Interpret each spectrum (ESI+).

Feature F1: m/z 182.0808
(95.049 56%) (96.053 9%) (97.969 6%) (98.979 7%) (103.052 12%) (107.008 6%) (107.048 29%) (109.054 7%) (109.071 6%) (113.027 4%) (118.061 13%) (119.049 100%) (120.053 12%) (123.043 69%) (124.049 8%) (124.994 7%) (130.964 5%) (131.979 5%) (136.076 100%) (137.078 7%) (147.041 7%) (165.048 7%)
Tentative: Tyrosine (C9H11NO3, [M+H]+), C(c1ccc(O)cc1)C(N)C(=O)O, or a close isomer. Could also be o-Tyrosine (NC(Cc1ccccc1O)C(=O)O). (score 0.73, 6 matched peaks). RT = 24 s.
Peak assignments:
- 95.049 C6H7O+ (C3H5NO2 lost)
- 103.052 C8H7+ (CH5NO3 lost)
- 119.049 C8H7O+ (CH5NO2 lost)
- 123.043 C7H7O2+ (C2H5NO lost)
- 136.076 C8H10NO+ (CH2O2 lost)

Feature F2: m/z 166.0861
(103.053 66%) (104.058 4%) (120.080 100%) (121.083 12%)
C9H11NO2, seen as [M+H]+; assigned to Phenylalanine, NC(Cc1ccccc1)C(=O)O. Class: Carboxylic acids and derivatives. (p = 0.93). RT = 24 s.
Candidates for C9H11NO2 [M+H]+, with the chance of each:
- Phenylalanine, NC(Cc1ccccc1)C(=O)O: 93%
- not listed: 7%
Peak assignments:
- 103.053 C8H7+ (CH5NO2 lost)
- 120.080 C8H10N+ phenylalanine immonium

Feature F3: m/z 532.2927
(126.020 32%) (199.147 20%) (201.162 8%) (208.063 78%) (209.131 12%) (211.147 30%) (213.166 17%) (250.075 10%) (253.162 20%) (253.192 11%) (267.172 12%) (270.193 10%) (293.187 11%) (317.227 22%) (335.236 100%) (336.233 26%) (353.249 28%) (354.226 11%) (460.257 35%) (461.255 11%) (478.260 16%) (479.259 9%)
C26H46NO8S+; most likely C26H45NO8S as [M+H]+. No structure assigned. Class: Steroids and steroid derivatives. (p = 0.94). RT = 232 s.
Peak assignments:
- 126.020 C2H8NO3S+
- 199.147 C15H19+
- 201.162 C15H21+
- 208.063 C7H14NO4S+
- 209.131 C16H17+
- 211.147 C16H19+
- 213.166 C13H25S+
- 250.075 C9H16NO5S+
- 253.192 C19H25+
- 267.172 C19H23O+
- 461.255 C23H41O7S+ (C3H5NO lost)
- 478.260 C26H40NO5S+ (3 H2O lost)

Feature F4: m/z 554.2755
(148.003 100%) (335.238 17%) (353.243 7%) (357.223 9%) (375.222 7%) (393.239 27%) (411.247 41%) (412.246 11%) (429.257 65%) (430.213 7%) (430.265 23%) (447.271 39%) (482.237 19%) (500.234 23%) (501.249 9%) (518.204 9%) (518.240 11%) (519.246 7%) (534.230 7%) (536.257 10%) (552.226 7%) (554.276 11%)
Ion formula C26H45NNaO8S+; adduct and structure open. (p = 0.99). RT = 239 s.
Peak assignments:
- 429.257 C24H38NaO5+ (C2H7NO3S lost)
- 554.276 precursor

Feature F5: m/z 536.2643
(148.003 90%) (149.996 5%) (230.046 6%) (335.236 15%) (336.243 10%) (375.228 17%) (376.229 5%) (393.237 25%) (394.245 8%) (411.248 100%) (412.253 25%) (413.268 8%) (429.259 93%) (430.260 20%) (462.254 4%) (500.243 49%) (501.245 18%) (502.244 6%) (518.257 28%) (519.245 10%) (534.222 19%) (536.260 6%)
[M+Na]+ of C26H43NO7S; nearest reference C1(C(C)CCC(=O)NCCS(=O)(=O)O)CCC2C3C(O)CC4CC(=O)CCC4(C)C3CC(O)C12C, or a close isomer. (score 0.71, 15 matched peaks). RT = 244 s

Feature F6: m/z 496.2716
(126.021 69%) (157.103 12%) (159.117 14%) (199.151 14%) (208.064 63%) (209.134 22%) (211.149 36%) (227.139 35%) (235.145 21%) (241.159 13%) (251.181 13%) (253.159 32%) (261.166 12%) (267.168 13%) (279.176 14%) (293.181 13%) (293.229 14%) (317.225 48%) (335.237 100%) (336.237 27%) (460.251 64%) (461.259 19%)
Ion formula C26H42NO6S+; adduct and structure open. Class: Steroids and steroid derivatives. (p = 1.00). RT = 244 s.
Peak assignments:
- 126.021 C2H8NO3S+
- 157.103 C9H17S+
- 159.117 C12H15+
- 199.151 C12H23S+
- 208.064 C7H14NO4S+
- 209.134 C13H21S+
- 211.149 C13H23S+
- 235.145 C18H19+
- 241.159 C17H21O+
- 251.181 C16H27S+
- 279.176 C17H27OS+
- 317.225 C24H29+ (C2H13NO6S lost)
- 336.237 C16H34NO6+ (C10H8S lost)
- 460.251 C26H38NO4S+ (2 H2O lost)

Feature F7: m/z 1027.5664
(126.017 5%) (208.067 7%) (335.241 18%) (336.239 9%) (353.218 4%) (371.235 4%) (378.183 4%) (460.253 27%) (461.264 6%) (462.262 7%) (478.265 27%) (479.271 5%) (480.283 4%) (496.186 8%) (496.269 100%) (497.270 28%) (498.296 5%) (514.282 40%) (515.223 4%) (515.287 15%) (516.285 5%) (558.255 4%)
Ion formula C52H87N2O14S2+; adduct and structure open. Class: Steroids and steroid derivatives. (p = 0.99). RT = 244 s.
Candidates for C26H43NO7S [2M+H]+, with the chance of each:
- 7-oxo-taurodeoxycholate, CC(CCC(=O)NCCS(=O)(=O)O)C1CCC2C3C(=O)CC4CC(O)CCC4(C)C3CC(O)C12C: 30%
- not listed: 70%
Peak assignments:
- 126.017 C5H4NO3+
- 378.183 C27H24NO+
- 498.296 C33H40NO3+

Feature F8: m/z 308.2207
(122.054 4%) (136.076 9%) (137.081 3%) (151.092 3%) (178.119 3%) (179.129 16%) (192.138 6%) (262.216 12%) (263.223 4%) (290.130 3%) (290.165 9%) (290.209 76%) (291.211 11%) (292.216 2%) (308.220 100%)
C18H30NO3+; most likely C18H29NO3 as [M+H]+. No structure assigned. (p = 0.97). RT = 245 s.
Candidates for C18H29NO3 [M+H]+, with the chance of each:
- 1-hydroxy-12-(5-hydroxy-6-methylpyridin-2-yl)dodecan-6-one, Cc1nc(CCCCCCC(=O)CCCCCO)ccc1O: 7%
- CCCCCc1nc(CCCCCCCC(=O)O)ccc1O (in silico): 6%
- not listed: 87%
Peak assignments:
- 136.076 C8H10NO+ (C10H20O2 lost)
- 192.138 C12H18NO+ (C6H12O2 lost)
- 262.216 C17H28NO+ (CH2O2 lost)
- 290.209 C18H28NO2+ (H2O lost)
- 308.220 precursor

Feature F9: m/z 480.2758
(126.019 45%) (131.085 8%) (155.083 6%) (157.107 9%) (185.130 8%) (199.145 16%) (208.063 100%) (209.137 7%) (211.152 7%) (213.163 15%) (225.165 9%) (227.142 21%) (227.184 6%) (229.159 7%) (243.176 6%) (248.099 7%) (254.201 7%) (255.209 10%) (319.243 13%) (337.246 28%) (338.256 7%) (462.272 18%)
Ion formula C26H42NO5S+; adduct and structure open. (p = 0.95). RT = 253 s.
Peak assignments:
- 126.019 C5H4NO3+
- 131.085 C10H11+
- 208.063 C7H14NO4S+
- 209.137 C9H21O5+
- 211.152 C13H23S+
- 213.163 C16H21+
- 225.165 C14H25S+
- 227.142 C16H19O+
- 229.159 C16H21O+
- 243.176 C14H27OS+
- 255.209 C19H27+

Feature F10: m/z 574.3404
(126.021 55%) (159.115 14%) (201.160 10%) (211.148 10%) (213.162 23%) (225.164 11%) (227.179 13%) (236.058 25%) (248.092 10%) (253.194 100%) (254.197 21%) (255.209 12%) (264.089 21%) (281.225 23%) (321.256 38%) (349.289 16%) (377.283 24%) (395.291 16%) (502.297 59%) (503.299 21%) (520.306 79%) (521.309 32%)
C29H51NO8S, [M+H]+, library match (level 2). SMILES CC(CCC(O)C(C)C(=O)NCCS(=O)(=O)O)C1CCC2C3C(O)CC4CC(O)CCC4(C)C3CC(O)C12C. RT = 273 s.
Peak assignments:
- 126.021 C2H8NO3S+
- 159.115 C12H15+
- 211.148 C16H19+
- 213.162 C16H21+
- 225.164 C17H21+
- 227.179 C17H23+
- 236.058 C8H14NO5S+
- 253.194 C19H25+
- 255.209 C19H27+
- 264.089 C10H18NO5S+
- 281.225 C21H29+
- 395.291 C27H39O2+ (C2H13NO6S lost)
- 502.297 C29H44NO4S+ (H8O4 lost)
- 520.306 C29H46NO5S+ (3 H2O lost)

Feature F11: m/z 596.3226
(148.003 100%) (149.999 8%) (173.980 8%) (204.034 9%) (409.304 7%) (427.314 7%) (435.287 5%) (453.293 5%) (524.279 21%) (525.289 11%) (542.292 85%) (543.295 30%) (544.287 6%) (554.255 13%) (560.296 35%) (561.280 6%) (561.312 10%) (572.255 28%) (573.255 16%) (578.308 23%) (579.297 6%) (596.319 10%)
[M+Na]+ of C29H51NO8S; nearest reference CC(CCC(O)C(C)C(=O)NCCS(=O)(=O)O)C1CCC2C3C(O)CC4CC(O)CCC4(C)C3CC(O)C12C, or a close isomer. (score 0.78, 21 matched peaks). RT = 273 s.
Peak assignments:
- 409.304 C26H42NaO2+ (C3H9NO6S lost)
- 427.314 C26H44NaO3+ (C3H7NO5S lost)
- 525.289 C28H45O7S+ (CH6NNaO lost)
- 578.308 C29H49NNaO7S+ (H2O lost)
- 596.319 precursor

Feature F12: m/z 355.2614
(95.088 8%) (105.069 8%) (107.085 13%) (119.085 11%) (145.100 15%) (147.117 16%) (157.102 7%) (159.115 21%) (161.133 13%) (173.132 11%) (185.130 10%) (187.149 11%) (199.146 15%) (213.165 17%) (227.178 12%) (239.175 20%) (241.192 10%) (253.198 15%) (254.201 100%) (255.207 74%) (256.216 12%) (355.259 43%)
Ion formula C24H35O2+; adduct and structure open. Class: Steroids and steroid derivatives. (p = 1.00). RT = 296 s.
Peak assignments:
- 105.069 C8H9+
- 107.085 C8H11+
- 119.085 C9H11+
- 145.100 C11H13+
- 147.117 C11H15+
- 159.115 C12H15+ (C12H20O2 lost)
- 173.132 C13H17+ (C11H18O2 lost)
- 185.130 C14H17+ (C10H18O2 lost)
- 199.146 C15H19+ (C9H16O2 lost)
- 227.178 C17H23+ (C7H12O2 lost)
- 241.192 C18H25+ (C6H10O2 lost)
- 355.259 precursor

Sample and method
Source given for the study: animalia
Acquired on: maXis
Preparation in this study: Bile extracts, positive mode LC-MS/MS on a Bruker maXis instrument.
Method: positive mode LC-MS/MS, maXis
Material: bile
Study: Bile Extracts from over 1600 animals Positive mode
